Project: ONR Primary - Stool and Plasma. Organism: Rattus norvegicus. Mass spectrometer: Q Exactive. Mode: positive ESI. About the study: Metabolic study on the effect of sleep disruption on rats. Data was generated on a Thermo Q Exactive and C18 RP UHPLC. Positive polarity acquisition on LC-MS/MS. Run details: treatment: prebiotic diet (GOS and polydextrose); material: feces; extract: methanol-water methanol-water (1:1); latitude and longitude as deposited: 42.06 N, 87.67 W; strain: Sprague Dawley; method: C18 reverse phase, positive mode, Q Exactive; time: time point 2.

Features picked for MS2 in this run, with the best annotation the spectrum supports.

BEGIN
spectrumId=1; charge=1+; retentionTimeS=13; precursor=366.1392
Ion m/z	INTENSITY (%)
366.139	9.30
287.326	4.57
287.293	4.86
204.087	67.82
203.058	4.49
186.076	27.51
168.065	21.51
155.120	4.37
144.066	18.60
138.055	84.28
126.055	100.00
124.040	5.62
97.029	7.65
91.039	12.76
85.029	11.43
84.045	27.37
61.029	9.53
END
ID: The ion is C14H24NO10+. Likely class: Organooxygen compounds. Confidence 1.00.
Peak assignments: 366.139 = C14H24NO10+ precursor; 204.087 = C8H14NO5+ (C6H10O5 lost); 186.076 = C8H12NO4+ (C6H12O6 lost); 168.065 = C8H10NO3+ (C6H14O7 lost); 144.066 = C6H10NO3+; 138.055 = C7H8NO2+; 126.055 = C6H8NO2+; 124.040 = C6H6NO2+; 97.029 = C5H5O2+; 91.039 = C3H7O3+; 85.029 = C4H5O2+; 84.045 = C4H6NO+; 61.029 = C2H5O2+

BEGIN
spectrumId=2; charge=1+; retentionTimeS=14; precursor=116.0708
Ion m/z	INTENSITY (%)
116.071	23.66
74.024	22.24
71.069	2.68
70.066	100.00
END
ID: The ion is C5H10NO2+. Likely class: Carboxylic acids and derivatives. Possibly formed in the source. Confidence 1.00.
Peak assignments: 116.071 = C5H10NO2+ precursor; 74.024 = C2H4NO2+ (C3H6 lost); 70.066 = C4H8N+ (CH2O2 lost)

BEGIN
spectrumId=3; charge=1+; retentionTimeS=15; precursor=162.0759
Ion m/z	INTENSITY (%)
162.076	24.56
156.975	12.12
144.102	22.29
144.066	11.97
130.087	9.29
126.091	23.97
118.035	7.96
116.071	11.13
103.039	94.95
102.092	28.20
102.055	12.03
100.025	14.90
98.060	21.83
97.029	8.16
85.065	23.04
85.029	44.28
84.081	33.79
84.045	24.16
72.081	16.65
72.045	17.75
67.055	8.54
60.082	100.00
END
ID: The ion is C6H12NO4+. Confidence 1.00.
Possible structures for C6H13NO5 [M+H-H2O]+ (probability): Glucosamine, NC1C(O)OC(CO)C(O)C1O (0.14); 2-amino-6-(hydroxymethyl)oxane-3,4,5-triol, NC1OC(CO)C(O)C(O)C1O (0.11); 3-amino-3-deoxy-glucopyranose, NC1C(O)C(O)OC(CO)C1O (0.07); something else (0.68)
Peak assignments: 162.076 = C6H12NO4+ precursor; 144.066 = C6H10NO3+ (H2O lost); 116.071 = C5H10NO2+ (CH2O2 lost); 103.039 = C4H7O3+ (C2H5NO lost); 102.055 = C4H8NO2+ (C2H4O2 lost); 98.060 = C5H8NO+ (CH2O2 + H2O lost); 97.029 = C5H5O2+ (CH7NO2 lost); 85.065 = C5H9O+ (CH3NO3 lost); 85.029 = C4H5O2+ (C2H7NO2 lost); 84.081 = C5H10N+ (CH2O4 lost); 84.045 = C4H6NO+ (C2H6O3 lost); 72.081 = C4H10N+ (C2H2O4 lost); 72.045 = C3H6NO+ (C3H6O3 lost); 67.055 = C5H7+ (CH5NO4 lost); 60.082 = C3H10N+ (C3H2O4 lost)

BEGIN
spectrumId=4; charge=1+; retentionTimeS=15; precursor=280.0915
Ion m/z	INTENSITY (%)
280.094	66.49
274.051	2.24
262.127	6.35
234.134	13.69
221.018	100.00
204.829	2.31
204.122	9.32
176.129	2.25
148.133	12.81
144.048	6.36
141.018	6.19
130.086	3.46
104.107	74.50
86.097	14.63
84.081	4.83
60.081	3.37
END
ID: Best structure, with high confidence: Glycero-3-phosphocholine, C[N+](C)(C)CCOP(=O)([O-])OCC(O)CO (C8H20NO6P, [M+Na]+). Likely class: Glycerophospholipids. Confidence 0.95.
Possible structures for C8H20NO6P [M+Na]+ (probability): Glycero-3-phosphocholine, C[N+](C)(C)CCOP(=O)([O-])OCC(O)CO (0.95); something else (0.05)
Peak assignments: 280.094 = C8H20NNaO6P+ precursor; 221.018 = C5H11NaO6P+ from *CCOP(=O)([O-])OCC(O)CO; 148.133 = C7H18NO2+ (CH2NaO4P lost); 104.107 = C5H14NO+ choline; 86.097 = C5H12N+ (C3H8NaO6P lost); 84.081 = C5H10N+ (C3H10NaO6P lost)

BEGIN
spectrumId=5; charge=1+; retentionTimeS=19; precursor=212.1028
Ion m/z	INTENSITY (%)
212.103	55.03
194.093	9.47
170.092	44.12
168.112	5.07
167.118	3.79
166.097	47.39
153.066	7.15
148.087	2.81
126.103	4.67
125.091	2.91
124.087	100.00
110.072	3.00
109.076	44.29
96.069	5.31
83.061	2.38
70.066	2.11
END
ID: Tentative: N-Acetyl-3-methylhistidine (C9H13N3O3, [M+H]+), c1(CC(NC(C)=O)C(=O)O)cncn1C, or a close isomer. Class: Organic acids and derivatives / Carboxylic acids and derivatives.
Peak assignments: 212.103 = C9H14N3O3+ precursor; 194.093 = C9H12N3O2+ (H2O lost); 170.092 = C7H12N3O2+ (C2H2O lost); 166.097 = C8H12N3O+ (CH2O2 lost); 153.066 = C7H9N2O2+ (C2H5NO lost); 148.087 = C8H10N3+ (CH2O2 + H2O lost); 126.103 = C6H12N3+ (C3H2O3 lost); 124.087 = C6H10N3+ (C3H4O3 lost); 109.076 = C6H9N2+ (C3H5NO3 lost); 83.061 = C4H7N2+ (C5H7NO3 lost)

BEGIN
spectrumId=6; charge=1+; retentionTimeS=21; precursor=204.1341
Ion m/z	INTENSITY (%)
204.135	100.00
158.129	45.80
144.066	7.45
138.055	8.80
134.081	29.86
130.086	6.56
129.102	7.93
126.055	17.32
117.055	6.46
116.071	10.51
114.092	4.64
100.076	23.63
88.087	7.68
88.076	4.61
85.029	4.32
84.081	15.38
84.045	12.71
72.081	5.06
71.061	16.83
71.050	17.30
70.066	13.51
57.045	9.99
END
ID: C8H18N3O3+; most likely C8H17N3O3 as [M+H]+. No structure assigned. Confidence 0.87.
Possible structures for C8H17N3O3 [M+H]+ (probability): CN=C(NC)NCCCC(O)C(=O)O (in silico) (0.15); something else (0.85)
Peak assignments: 204.135 = C8H18N3O3+ precursor; 158.129 = C7H16N3O+ (CH2O2 lost); 144.066 = C6H10NO3+ (C2H8N2 lost); 134.081 = C5H12NO3+ (C3H6N2 lost); 130.086 = C6H12NO2+ (C2H6N2O lost); 129.102 = C6H13N2O+ (C2H5NO2 lost); 126.055 = C6H8NO2+ (C2H10N2O lost); 117.055 = C5H9O3+ (C3H9N3 lost); 116.071 = C5H10NO2+ (C3H8N2O lost); 114.092 = C6H12NO+ (C2H6N2O2 lost); 100.076 = C5H10NO+ (C3H8N2O2 lost); 88.087 = C3H10N3+ (C5H8O3 lost); 88.076 = C4H10NO+ (C4H8N2O2 lost); 85.029 = C4H5O2+ (C4H13N3O lost); 84.081 = C5H10N+ (C3H8N2O3 lost); 84.045 = C4H6NO+ (C4H12N2O2 lost); 72.081 = C4H10N+ (C4H8N2O3 lost); 71.061 = C3H7N2+ (C5H11NO3 lost); 71.050 = C4H7O+ (C4H11N3O2 lost); 70.066 = C4H8N+ (C4H10N2O3 lost); 57.045 = C2H5N2+ (C6H13NO3 lost)

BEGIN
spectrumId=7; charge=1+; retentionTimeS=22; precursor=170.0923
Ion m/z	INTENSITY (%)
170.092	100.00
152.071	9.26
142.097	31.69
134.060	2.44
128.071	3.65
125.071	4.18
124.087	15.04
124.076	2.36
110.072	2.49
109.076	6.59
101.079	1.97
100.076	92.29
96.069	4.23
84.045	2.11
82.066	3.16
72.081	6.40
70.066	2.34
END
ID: The ion is C7H12N3O2+. Possibly formed in the source. Confidence 1.00.
Peak assignments: 170.092 = C7H12N3O2+ precursor; 142.097 = C6H12N3O+ (CO lost); 125.071 = C6H9N2O+ (CH3NO lost); 124.087 = C6H10N3+ (CH2O2 lost); 109.076 = C6H9N2+ (CH3NO2 lost); 100.076 = C5H10NO+ (C2H2N2O lost); 72.081 = C4H10N+ (C3H2N2O2 lost)

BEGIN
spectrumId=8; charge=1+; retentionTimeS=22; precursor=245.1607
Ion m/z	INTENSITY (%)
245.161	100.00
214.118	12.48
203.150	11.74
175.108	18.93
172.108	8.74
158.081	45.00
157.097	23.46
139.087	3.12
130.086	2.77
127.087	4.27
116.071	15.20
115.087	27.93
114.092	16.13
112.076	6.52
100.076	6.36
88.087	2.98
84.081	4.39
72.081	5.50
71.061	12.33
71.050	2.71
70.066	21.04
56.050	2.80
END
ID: C10H21N4O3+; most likely C10H20N4O3 as [M+H]+. No structure assigned. Likely class: Carboxylic acids and derivatives. Confidence 0.97.
Possible structures for C10H20N4O3 [M+H]+ (probability): CN=C(NC)NCCCC(NC(C)=O)C(=O)O (in silico) (0.23); something else (0.77)
Peak assignments: 245.161 = C10H21N4O3+ precursor; 214.118 = C9H16N3O3+ (CH5N lost); 203.150 = C8H19N4O2+ (C2H2O lost); 175.108 = C7H15N2O3+ (C3H6N2 lost); 172.108 = C7H14N3O2+ (C3H7NO lost); 158.081 = C7H12NO3+ (C3H9N3 lost); 157.097 = C7H13N2O2+ (C3H8N2O lost); 139.087 = C7H11N2O+ (C3H10N2O2 lost); 130.086 = C6H12NO2+ (C4H9N3O lost); 127.087 = C6H11N2O+ (C4H10N2O2 lost); 116.071 = C5H10NO2+ (C5H11N3O lost); 115.087 = C5H11N2O+ (C5H10N2O2 lost); 114.092 = C6H12NO+ (C4H9N3O2 lost); 112.076 = C6H10NO+ (C4H11N3O2 lost); 100.076 = C5H10NO+ (C5H11N3O2 lost); 88.087 = C3H10N3+ (C7H11NO3 lost); 84.081 = C5H10N+ (C5H11N3O3 lost); 72.081 = C4H10N+ (C6H11N3O3 lost); 71.061 = C3H7N2+ (C7H14N2O3 lost); 71.050 = C4H7O+ (C6H14N4O2 lost); 70.066 = C4H8N+ (C6H13N3O3 lost); 56.050 = C3H6N+ (C7H15N3O3 lost)

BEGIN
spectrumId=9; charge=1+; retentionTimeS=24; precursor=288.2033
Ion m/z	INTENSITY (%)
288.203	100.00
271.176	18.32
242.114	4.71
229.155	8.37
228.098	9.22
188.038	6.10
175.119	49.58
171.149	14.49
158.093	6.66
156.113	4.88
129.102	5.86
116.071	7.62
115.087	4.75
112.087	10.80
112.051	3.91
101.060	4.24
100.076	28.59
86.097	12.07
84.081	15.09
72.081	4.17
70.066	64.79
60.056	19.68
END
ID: Level 3: C12H25N5O3 | [M+H]+ | 2-(2-amino-5-carbamimidamidopentanamido)-3-methylpentanoic acid or isomer | CCC(C)C(NC(=O)C(N)CCCN=C(N)N)C(=O)O Alternative with the same formula: isoleucylarginine (CCC(C)C(N)C(=O)NC(CCCN=C(N)N)C(=O)O). Compound class: Organic acids and derivatives / Carboxylic acids and derivatives.
Peak assignments: 288.203 = C12H26N5O3+ precursor; 271.176 = C12H23N4O3+ (NH3 lost); 229.155 = C11H21N2O3+ (CH5N3 lost); 175.119 = C6H15N4O2+ (C6H11NO lost); 158.093 = C6H12N3O2+ (C6H14N2O lost); 156.113 = C7H14N3O+ (C5H12N2O2 lost); 129.102 = C6H13N2O+ (C6H13N3O2 lost); 116.071 = C5H10NO2+ (C7H16N4O lost); 115.087 = C5H11N2O+ (C7H15N3O2 lost); 112.087 = C5H10N3+ (C7H16N2O3 lost); 86.097 = C5H12N+; 84.081 = C5H10N+; 72.081 = C4H10N+; 70.066 = C4H8N+

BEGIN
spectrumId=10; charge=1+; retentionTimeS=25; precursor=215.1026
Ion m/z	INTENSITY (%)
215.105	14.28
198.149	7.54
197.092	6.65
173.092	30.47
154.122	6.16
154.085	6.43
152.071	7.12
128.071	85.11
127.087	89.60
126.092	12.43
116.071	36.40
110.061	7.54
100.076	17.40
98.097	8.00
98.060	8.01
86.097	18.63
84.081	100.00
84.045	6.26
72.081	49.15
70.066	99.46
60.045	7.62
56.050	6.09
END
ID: The ion is C9H15N2O4+. Likely class: Carboxylic acids and derivatives. Confidence 0.99.
Peak assignments: 215.105 = C9H15N2O4+ precursor; 197.092 = C9H13N2O3+ (H2O lost); 173.092 = C7H13N2O3+ (C2H2O lost); 154.085 = C8H12NO2+ (CH3NO2 lost); 152.071 = C8H10NO2+ (CH5NO2 lost); 128.071 = C6H10NO2+ (C3H5NO2 lost); 127.087 = C6H11N2O+ (C3H4O3 lost); 126.092 = C7H12NO+ (C2H3NO3 lost); 116.071 = C5H10NO2+ (C4H5NO2 lost); 110.061 = C6H8NO+ (C3H7NO3 lost); 100.076 = C5H10NO+ (C4H5NO3 lost); 98.097 = C6H12N+ (C3H3NO4 lost); 98.060 = C5H8NO+ (C4H7NO3 lost); 86.097 = C5H12N+ (C4H3NO4 lost); 84.081 = C5H10N+ (C4H5NO4 lost); 84.045 = C4H6NO+ (C5H9NO3 lost); 72.081 = C4H10N+ (C5H5NO4 lost); 70.066 = C4H8N+ (C5H7NO4 lost); 60.045 = C2H6NO+ (C7H9NO3 lost); 56.050 = C3H6N+ (C6H9NO4 lost)

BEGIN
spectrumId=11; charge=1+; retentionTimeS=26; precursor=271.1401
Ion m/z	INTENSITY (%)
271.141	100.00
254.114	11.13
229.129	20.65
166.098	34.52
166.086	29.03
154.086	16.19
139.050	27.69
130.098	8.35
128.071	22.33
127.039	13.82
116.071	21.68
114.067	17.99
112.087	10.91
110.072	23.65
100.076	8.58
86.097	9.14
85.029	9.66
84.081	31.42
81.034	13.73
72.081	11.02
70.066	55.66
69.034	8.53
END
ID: C11H19N4O4+; most likely C11H18N4O4 as [M+H]+. No structure assigned. Confidence 0.78.
Peak assignments: 271.141 = C11H19N4O4+ precursor; 254.114 = C11H16N3O4+ (NH3 lost); 229.129 = C9H17N4O3+ (C2H2O lost); 166.098 = C8H12N3O+ (C3H7NO3 lost); 166.086 = C9H12NO2+ (C2H7N3O2 lost); 154.086 = C8H12NO2+ (C3H7N3O2 lost); 139.050 = C6H7N2O2+ (C5H12N2O2 lost); 130.098 = C5H12N3O+ (C6H7NO3 lost); 128.071 = C6H10NO2+ (C5H9N3O2 lost); 127.039 = C6H7O3+ (C5H12N4O lost); 116.071 = C5H10NO2+ (C6H9N3O2 lost); 114.067 = C4H8N3O+ (C7H11NO3 lost); 112.087 = C5H10N3+ (C6H9NO4 lost); 110.072 = C5H8N3+ (C6H11NO4 lost); 100.076 = C5H10NO+ (C6H9N3O3 lost); 86.097 = C5H12N+ (C6H7N3O4 lost); 85.029 = C4H5O2+ (C7H14N4O2 lost); 84.081 = C5H10N+ (C6H9N3O4 lost); 81.034 = C5H5O+ (C6H14N4O3 lost); 72.081 = C4H10N+ (C7H9N3O4 lost); 70.066 = C4H8N+; 69.034 = C4H5O+

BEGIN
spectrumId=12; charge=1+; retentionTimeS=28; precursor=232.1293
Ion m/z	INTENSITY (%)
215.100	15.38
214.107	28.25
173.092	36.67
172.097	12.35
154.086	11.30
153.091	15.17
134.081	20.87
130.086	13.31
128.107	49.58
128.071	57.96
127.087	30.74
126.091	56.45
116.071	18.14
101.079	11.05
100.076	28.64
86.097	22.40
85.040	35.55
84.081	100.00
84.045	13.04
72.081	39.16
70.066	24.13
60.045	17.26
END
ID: C9H18N3O4+; most likely C9H17N3O4 as [M+H]+. No structure assigned. Likely class: Carboxylic acids and derivatives. Confidence 0.83.
Possible structures for C9H17N3O4 [M+H]+ (probability): N-acetylhomocitrulline, CC(=O)NC(CCCCNC(N)=O)C(=O)O (0.44); CC(=O)NC(=O)NCCCCC(N)C(=O)O (in silico) (0.03); something else (0.53)
Peak assignments: 173.092 = C7H13N2O3+ (C2H5NO lost); 172.097 = C8H14NO3+ (CH4N2O lost); 154.086 = C8H12NO2+ (CH6N2O2 lost); 134.081 = C5H12NO3+ (C4H6N2O lost); 130.086 = C6H12NO2+ (C3H6N2O2 lost); 128.107 = C7H14NO+ (C2H4N2O3 lost); 128.071 = C6H10NO2+ (C3H8N2O2 lost); 127.087 = C6H11N2O+ (C3H7NO3 lost); 126.091 = C7H12NO+ (C2H6N2O3 lost); 116.071 = C5H10NO2+ (C4H8N2O2 lost); 100.076 = C5H10NO+ (C4H8N2O3 lost); 86.097 = C5H12N+ (C4H6N2O4 lost); 85.040 = C3H5N2O+ (C6H13NO3 lost); 84.081 = C5H10N+ (C4H8N2O4 lost); 84.045 = C4H6NO+ (C5H12N2O3 lost); 72.081 = C4H10N+ (C5H8N2O4 lost); 70.066 = C4H8N+ (C5H10N2O4 lost); 60.045 = C2H6NO+ (C7H12N2O3 lost)

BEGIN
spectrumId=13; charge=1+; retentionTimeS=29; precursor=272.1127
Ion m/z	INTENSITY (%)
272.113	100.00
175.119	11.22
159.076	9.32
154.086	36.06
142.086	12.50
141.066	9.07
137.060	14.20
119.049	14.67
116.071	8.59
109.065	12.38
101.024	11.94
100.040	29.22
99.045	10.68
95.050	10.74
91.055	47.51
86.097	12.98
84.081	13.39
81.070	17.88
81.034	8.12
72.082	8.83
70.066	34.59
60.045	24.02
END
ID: Tentative composition C12H18NO6+. Confidence 0.53.
Peak assignments: 272.113 = C12H18NO6+ precursor; 154.086 = C8H12NO2+ (C4H6O4 lost); 142.086 = C7H12NO2+ (C5H6O4 lost); 137.060 = C8H9O2+ (C4H9NO4 lost); 119.049 = C8H7O+ (C4H11NO5 lost); 116.071 = C5H10NO2+ (C7H8O4 lost); 109.065 = C7H9O+ (C5H9NO5 lost); 101.024 = C4H5O3+ (C8H13NO3 lost); 100.040 = C4H6NO2+ (C8H12O4 lost); 99.045 = C5H7O2+ (C7H11NO4 lost); 95.050 = C6H7O+ (C6H11NO5 lost); 91.055 = C7H7+ (C5H11NO6 lost); 86.097 = C5H12N+ (C7H6O6 lost); 84.081 = C5H10N+ (C7H8O6 lost); 81.070 = C6H9+ (C6H9NO6 lost); 81.034 = C5H5O+ (C7H13NO5 lost); 72.082 = C4H10N+; 70.066 = C4H8N+; 60.045 = C2H6NO+

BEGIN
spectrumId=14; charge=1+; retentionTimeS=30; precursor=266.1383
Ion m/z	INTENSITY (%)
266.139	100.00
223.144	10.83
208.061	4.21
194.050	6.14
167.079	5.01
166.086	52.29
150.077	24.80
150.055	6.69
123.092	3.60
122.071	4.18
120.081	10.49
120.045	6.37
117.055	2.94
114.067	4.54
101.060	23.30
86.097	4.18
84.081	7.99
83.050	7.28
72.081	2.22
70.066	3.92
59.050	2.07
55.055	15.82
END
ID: The ion is C14H20NO4+. Confidence 0.98.
Peak assignments: 266.139 = C14H20NO4+ precursor; 208.061 = C10H10NO4+ (C4H10 lost); 166.086 = C9H12NO2+ (C5H8O2 lost); 150.055 = C8H8NO2+ (C6H12O2 lost); 120.081 = C8H10N+ (C6H10O4 lost); 120.045 = C7H6NO+ (C7H14O3 lost); 117.055 = C5H9O3+ (C9H11NO lost); 101.060 = C5H9O2+ (C9H11NO2 lost); 86.097 = C5H12N+ (C9H8O4 lost); 84.081 = C5H10N+ (C9H10O4 lost); 83.050 = C5H7O+ (C9H13NO3 lost); 72.081 = C4H10N+ (C10H10O4 lost); 70.066 = C4H8N+ (C10H12O4 lost); 55.055 = C4H7+

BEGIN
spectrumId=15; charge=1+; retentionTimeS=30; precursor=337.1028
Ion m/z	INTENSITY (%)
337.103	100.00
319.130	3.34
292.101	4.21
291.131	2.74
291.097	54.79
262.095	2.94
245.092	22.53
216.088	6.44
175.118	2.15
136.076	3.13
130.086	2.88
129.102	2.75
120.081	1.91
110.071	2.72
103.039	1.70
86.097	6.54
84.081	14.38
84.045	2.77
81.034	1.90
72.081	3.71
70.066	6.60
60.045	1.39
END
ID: Tentative composition C15H17N2O7+. Confidence 0.66.
Peak assignments: 337.103 = C15H17N2O7+ precursor; 291.097 = C14H15N2O5+ (CH2O2 lost); 245.092 = C13H13N2O3+ (C2H4O4 lost); 216.088 = C9H14NO5+ (C6H3NO2 lost); 136.076 = C8H10NO+; 130.086 = C6H12NO2+; 86.097 = C5H12N+; 84.081 = C5H10N+; 84.045 = C4H6NO+; 72.081 = C4H10N+; 70.066 = C4H8N+

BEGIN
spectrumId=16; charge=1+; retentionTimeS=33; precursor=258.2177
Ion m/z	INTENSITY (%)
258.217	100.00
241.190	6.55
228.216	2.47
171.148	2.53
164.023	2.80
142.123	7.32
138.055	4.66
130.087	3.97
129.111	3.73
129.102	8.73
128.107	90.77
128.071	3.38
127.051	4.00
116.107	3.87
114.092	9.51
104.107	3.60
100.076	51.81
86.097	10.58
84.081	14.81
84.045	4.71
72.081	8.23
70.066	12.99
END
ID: C13H28N3O2+; most likely C13H27N3O2 as [M+H]+. No structure assigned. Confidence 0.83.
Possible structures for C13H27N3O2 [M+H]+ (probability): CCCC(=O)NCCCCNCCCNC(C)=O (in silico) (0.12); CCCC(=O)NCCCNCCCCNC(C)=O (in silico) (0.07); something else (0.81)
Peak assignments: 258.217 = C13H28N3O2+ precursor; 142.123 = C8H16NO+ (C5H12N2O lost); 138.055 = C7H8NO2+ (C6H20N2 lost); 130.087 = C6H12NO2+ (C7H16N2 lost); 129.102 = C6H13N2O+ (C7H15NO lost); 128.107 = C7H14NO+ (C6H14N2O lost); 127.051 = C5H7N2O2+ (C8H21N lost); 116.107 = C6H14NO+ (C7H14N2O lost); 114.092 = C6H12NO+ (C7H16N2O lost); 100.076 = C5H10NO+ (C8H18N2O lost); 86.097 = C5H12N+ (C8H16N2O2 lost); 84.081 = C5H10N+ (C8H18N2O2 lost); 84.045 = C4H6NO+ (C9H22N2O lost); 72.081 = C4H10N+ (C9H18N2O2 lost); 70.066 = C4H8N+ (C9H20N2O2 lost)

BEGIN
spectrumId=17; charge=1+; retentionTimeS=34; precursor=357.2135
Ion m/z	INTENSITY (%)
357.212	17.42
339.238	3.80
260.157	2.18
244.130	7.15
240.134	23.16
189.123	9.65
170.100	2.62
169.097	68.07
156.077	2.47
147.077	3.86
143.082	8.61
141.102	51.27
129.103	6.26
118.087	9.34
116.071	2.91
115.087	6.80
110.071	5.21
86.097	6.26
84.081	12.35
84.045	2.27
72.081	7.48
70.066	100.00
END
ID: C16H29N4O5+; most likely C16H28N4O5 as [M+H]+. No structure assigned. Likely class: Polypeptides. Confidence 0.99.
Possible structures for C16H28N4O5 [M+H]+ (probability): CC(NC(=O)C(C)NC(=O)C1CCCN1)C(=O)NC(C(=O)O)C(C)C (in silico) (0.22); something else (0.78)
Peak assignments: 357.212 = C16H29N4O5+ precursor; 244.130 = C10H18N3O4+ (C6H11NO lost); 240.134 = C11H18N3O3+ (C5H11NO2 lost); 189.123 = C8H17N2O3+ (C8H12N2O2 lost); 169.097 = C8H13N2O2+ (C8H16N2O3 lost); 143.082 = C6H11N2O2+; 141.102 = C7H13N2O+; 129.103 = C6H13N2O+; 118.087 = C5H12NO2+; 115.087 = C5H11N2O+; 110.071 = C5H8N3+; 86.097 = C5H12N+; 84.081 = C5H10N+; 72.081 = C4H10N+; 70.066 = C4H8N+

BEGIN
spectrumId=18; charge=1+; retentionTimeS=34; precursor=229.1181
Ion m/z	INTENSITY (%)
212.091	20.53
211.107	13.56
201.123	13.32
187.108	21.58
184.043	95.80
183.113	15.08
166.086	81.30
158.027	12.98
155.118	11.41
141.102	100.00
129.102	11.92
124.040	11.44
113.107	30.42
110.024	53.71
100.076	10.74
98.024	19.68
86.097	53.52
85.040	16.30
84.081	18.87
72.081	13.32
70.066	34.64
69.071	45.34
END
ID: The ion is C10H17N2O4+. Likely class: Carboxylic acids and derivatives. Confidence 1.00.
Possible structures for C10H18N2O5 [M+H-H2O]+ (probability): Asp-Ile, CCC(C)C(NC(=O)C(N)CC(=O)O)C(=O)O (0.25); aspartylleucine, CC(C)CC(NC(=O)C(N)CC(=O)O)C(=O)O (0.03); something else (0.72)
Peak assignments: 212.091 = C10H14NO4+ (NH3 lost); 211.107 = C10H15N2O3+ (H2O lost); 201.123 = C9H17N2O3+ (CO lost); 187.108 = C8H15N2O3+ (C2H2O lost); 183.113 = C9H15N2O2+ (CH2O2 lost); 166.086 = C9H12NO2+ (CH5NO2 lost); 155.118 = C8H15N2O+ (C2H2O3 lost); 141.102 = C7H13N2O+ (C3H4O3 lost); 129.102 = C6H13N2O+ (C4H4O3 lost); 124.040 = C6H6NO2+ (C4H11NO2 lost); 113.107 = C6H13N2+ (C4H4O4 lost); 110.024 = C5H4NO2+ (C5H13NO2 lost); 100.076 = C5H10NO+ (C5H7NO3 lost); 98.024 = C4H4NO2+ (C6H13NO2 lost); 86.097 = C5H12N+ (C5H5NO4 lost); 85.040 = C3H5N2O+ (C7H12O3 lost); 84.081 = C5H10N+ (C5H7NO4 lost); 72.081 = C4H10N+ (C6H7NO4 lost); 70.066 = C4H8N+ (C6H9NO4 lost); 69.071 = C5H9+ (C5H8N2O4 lost)

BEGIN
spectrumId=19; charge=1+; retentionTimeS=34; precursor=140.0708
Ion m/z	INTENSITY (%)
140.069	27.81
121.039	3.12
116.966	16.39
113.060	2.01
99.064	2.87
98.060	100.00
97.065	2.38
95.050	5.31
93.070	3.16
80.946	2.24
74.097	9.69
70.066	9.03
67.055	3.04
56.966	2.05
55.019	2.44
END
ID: The ion is C7H10NO2+. Confidence 0.96.
Possible structures for C7H11NO3 [M+H-H2O]+ (probability): 2-oxo-1-pyrrolidinepropionate, O=C(O)CCN1CCCC1=O (0.44); something else (0.56)
Peak assignments: 140.069 = C7H10NO2+ precursor; 98.060 = C5H8NO+ (C2H2O lost); 95.050 = C6H7O+ (CH3NO lost); 70.066 = C4H8N+ (C3H2O2 lost)

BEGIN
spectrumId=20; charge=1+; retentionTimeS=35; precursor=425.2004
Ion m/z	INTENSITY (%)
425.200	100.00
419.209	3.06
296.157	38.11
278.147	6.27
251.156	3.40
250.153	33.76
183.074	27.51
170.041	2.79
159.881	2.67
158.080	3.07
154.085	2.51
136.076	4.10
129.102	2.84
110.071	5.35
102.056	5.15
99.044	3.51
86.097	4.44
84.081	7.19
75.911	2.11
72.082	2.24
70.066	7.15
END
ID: C17H30N4NaO7+; most likely C17H30N4O7 as [M+Na]+. No structure assigned. Confidence 0.95.
Peak assignments: 425.200 = C17H30N4NaO7+ precursor; 296.157 = C12H23N3NaO4+ (C5H7NO3 lost); 278.147 = C12H21N3NaO3+ (C5H9NO4 lost); 250.153 = C11H21N3NaO2+ (C6H9NO5 lost); 183.074 = C6H12N2NaO3+; 136.076 = C8H10NO+; 129.102 = C6H13N2O+; 110.071 = C5H8N3+; 102.056 = C4H8NO2+; 99.044 = C5H7O2+; 86.097 = C5H12N+; 84.081 = C5H10N+; 72.082 = C4H10N+; 70.066 = C4H8N+

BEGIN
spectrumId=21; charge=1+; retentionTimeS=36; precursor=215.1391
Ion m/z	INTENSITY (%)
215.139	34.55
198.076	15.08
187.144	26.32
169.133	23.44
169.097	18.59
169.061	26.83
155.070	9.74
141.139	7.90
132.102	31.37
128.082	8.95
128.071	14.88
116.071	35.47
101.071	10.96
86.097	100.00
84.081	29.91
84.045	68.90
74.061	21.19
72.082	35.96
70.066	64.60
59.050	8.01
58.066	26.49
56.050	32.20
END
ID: The ion is C10H19N2O3+. Confidence 1.00.
Possible structures for C10H20N2O4 [M+H-H2O]+ (probability): Thr-Ile, CCC(C)C(NC(=O)C(N)C(C)O)C(=O)O (0.12); something else (0.88)
Peak assignments: 215.139 = C10H19N2O3+ precursor; 187.144 = C9H19N2O2+ (CO lost); 169.133 = C9H17N2O+ (CH2O2 lost); 169.097 = C8H13N2O2+ (C2H6O lost); 155.070 = C8H11O3+ (C2H8N2 lost); 141.139 = C8H17N2+ (C2H2O3 lost); 132.102 = C6H14NO2+ (C4H5NO lost); 128.071 = C6H10NO2+ (C4H9NO lost); 116.071 = C5H10NO2+ (C5H9NO lost); 101.071 = C4H9N2O+ (C6H10O2 lost); 86.097 = C5H12N+ (C5H7NO3 lost); 84.081 = C5H10N+ (C5H9NO3 lost); 84.045 = C4H6NO+ (C6H13NO2 lost); 74.061 = C3H8NO+ (C7H11NO2 lost); 72.082 = C4H10N+ (C6H9NO3 lost); 70.066 = C4H8N+ (C6H11NO3 lost); 59.050 = C3H7O+ (C7H12N2O2 lost); 58.066 = C3H8N+ (C7H11NO3 lost); 56.050 = C3H6N+ (C7H13NO3 lost)

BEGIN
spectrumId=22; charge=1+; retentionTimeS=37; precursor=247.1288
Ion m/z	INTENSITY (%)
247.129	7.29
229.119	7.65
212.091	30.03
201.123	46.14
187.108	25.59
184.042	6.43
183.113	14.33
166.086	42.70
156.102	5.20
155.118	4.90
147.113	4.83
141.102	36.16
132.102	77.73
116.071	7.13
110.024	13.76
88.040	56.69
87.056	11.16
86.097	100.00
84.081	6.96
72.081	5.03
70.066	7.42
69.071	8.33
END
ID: C10H18N2O5, seen as [M+H]+. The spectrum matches aspartylleucine, CC(C)CC(NC(=O)C(N)CC(=O)O)C(=O)O (MSI level 2). Stereochemistry is not determined. Belongs to Organic acids and derivatives > Carboxylic acids and derivatives.
Peak assignments: 247.129 = C10H19N2O5+ precursor; 229.119 = C10H17N2O4+ (H2O lost); 212.091 = C10H14NO4+ (H2O + NH3 lost); 201.123 = C9H17N2O3+ (CH2O2 lost); 187.108 = C8H15N2O3+ (C2H4O2 lost); 183.113 = C9H15N2O2+ (CH2O2 + H2O lost); 166.086 = C9H12NO2+ (CH7NO3 lost); 156.102 = C8H14NO2+ (C2H5NO3 lost); 155.118 = C8H15N2O+ (C2H4O4 lost); 141.102 = C7H13N2O+ (C3H6O4 lost); 132.102 = C6H14NO2+ (C4H5NO3 lost); 116.071 = C5H10NO2+ (C5H9NO3 lost); 110.024 = C5H4NO2+ (C5H15NO3 lost); 88.040 = C3H6NO2+ (C7H13NO3 lost); 87.056 = C3H7N2O+ (C7H12O4 lost); 86.097 = C5H12N+ (C5H7NO5 lost); 84.081 = C5H10N+ (C5H9NO5 lost); 72.081 = C4H10N+ (C6H9NO5 lost); 70.066 = C4H8N+ (C6H11NO5 lost); 69.071 = C5H9+ (C5H10N2O5 lost)

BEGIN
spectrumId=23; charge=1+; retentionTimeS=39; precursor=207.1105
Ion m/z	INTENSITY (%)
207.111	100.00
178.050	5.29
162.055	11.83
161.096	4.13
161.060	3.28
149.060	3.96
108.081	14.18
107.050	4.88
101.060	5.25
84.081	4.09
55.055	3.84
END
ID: The ion is C9H16N2NaO2+. This ion alone may not settle the call. Confidence 0.94.
Peak assignments: 207.111 = C9H16N2NaO2+ precursor; 108.081 = C7H10N+ (C2H6NNaO2 lost); 107.050 = C7H7O+ (C2H9N2NaO lost); 101.060 = C5H9O2+ (C4H7N2Na lost); 84.081 = C5H10N+ (C4H6NNaO2 lost); 55.055 = C4H7+ (C5H9N2NaO2 lost)

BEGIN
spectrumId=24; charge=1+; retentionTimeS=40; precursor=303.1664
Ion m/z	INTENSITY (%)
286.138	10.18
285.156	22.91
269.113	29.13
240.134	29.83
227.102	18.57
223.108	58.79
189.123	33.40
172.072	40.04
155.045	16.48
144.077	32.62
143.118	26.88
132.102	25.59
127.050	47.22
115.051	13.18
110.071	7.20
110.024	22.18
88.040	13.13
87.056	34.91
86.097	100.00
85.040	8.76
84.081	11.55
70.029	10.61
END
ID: C12H23N4O5+; most likely C12H22N4O5 as [M+H]+. No structure assigned. Confidence 0.98.
Possible structures for C12H22N4O5 [M+H]+ (probability): Asn-Gly-Ile, CCC(C)C(NC(=O)CNC(=O)C(N)CC(N)=O)C(=O)O (0.11); Asn-Gly-Leu, CC(C)CC(NC(=O)CNC(=O)C(N)CC(N)=O)C(=O)O (0.06); something else (0.83)
Peak assignments: 285.156 = C12H21N4O4+ (H2O lost); 240.134 = C11H18N3O3+ (CH5NO2 lost); 227.102 = C10H15N2O4+ (C2H8N2O lost); 223.108 = C11H15N2O3+ (CH8N2O2 lost); 189.123 = C8H17N2O3+ (C4H6N2O2 lost); 172.072 = C6H10N3O3+ (C6H13NO2 lost); 155.045 = C6H7N2O3+ (C6H16N2O2 lost); 144.077 = C5H10N3O2+ (C7H13NO3 lost); 143.118 = C7H15N2O+ (C5H8N2O4 lost); 132.102 = C6H14NO2+ (C6H9N3O3 lost); 127.050 = C5H7N2O2+ (C7H16N2O3 lost); 115.051 = C4H7N2O2+ (C8H16N2O3 lost); 110.071 = C5H8N3+ (C7H15NO5 lost); 110.024 = C5H4NO2+ (C7H19N3O3 lost); 88.040 = C3H6NO2+; 87.056 = C3H7N2O+; 86.097 = C5H12N+; 85.040 = C3H5N2O+; 84.081 = C5H10N+; 70.029 = C3H4NO+

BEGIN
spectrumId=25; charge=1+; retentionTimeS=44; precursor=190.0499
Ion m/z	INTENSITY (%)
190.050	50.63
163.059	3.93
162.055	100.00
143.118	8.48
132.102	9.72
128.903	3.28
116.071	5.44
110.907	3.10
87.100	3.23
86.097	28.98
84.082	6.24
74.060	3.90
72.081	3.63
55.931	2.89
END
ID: C10H8NO3+; most likely C10H7NO3 as [M+H]+. No structure assigned. Likely class: Quinolines and derivatives. Confidence 0.99.
Possible structures for C10H7NO3 [M+H]+ (probability): Kynurenic acid, O=C(O)c1cc(=O)c2ccccc2[nH]1 (0.30); 8-hydroxy-2-quinolinecarboxylic acid, O=C(O)c1ccc2cccc(O)c2n1 (0.09); something else (0.61)
Peak assignments: 190.050 = C10H8NO3+ precursor; 162.055 = C9H8NO2+ (CO lost)
